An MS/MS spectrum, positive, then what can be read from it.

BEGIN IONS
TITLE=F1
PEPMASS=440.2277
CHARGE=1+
121.1013 48 C9H13+
181.0862 46 C10H13O3+
195.1381 30 C12H19O2+
211.1117 33 C15H15O+
225.1274 29 C16H17O+
243.1388 35 C16H19O2+
257.1545 46 C17H21O2+
267.1381 34
271.1336 41
285.1488 44
289.1797 37 C18H25O3+
303.1593 43 C18H23O4+
313.1428 49 C19H21O4+
331.1535 55 C19H23O5+
335.1844 42 C19H27O5+
345.1694 66 C20H25O5+ (C2H9NO3 lost)
347.1859 33 C20H27O5+ (C2H7NO3 lost)
363.1801 34 C20H27O6+ (C2H7NO2 lost)
373.1635 61 C21H25O6+ (CH9NO2 lost)
391.1743 90 C21H27O7+ (CH7NO lost)
405.1848 44
423.2003 100 C22H31O8+ (NH3 lost)
END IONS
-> Likely formula C22H30O8 ([M+NH4]+, ion C22H34NO8+). Confidence 0.98. RT = 552 s

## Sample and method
Source given for the study: environmental samples
Acquired on: Q Exactive
Method: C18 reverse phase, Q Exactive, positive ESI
Extract: solid phase extraction (PPL), methanol
Material: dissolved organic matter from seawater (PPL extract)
Title: Lab ETNP 2017 and 2018
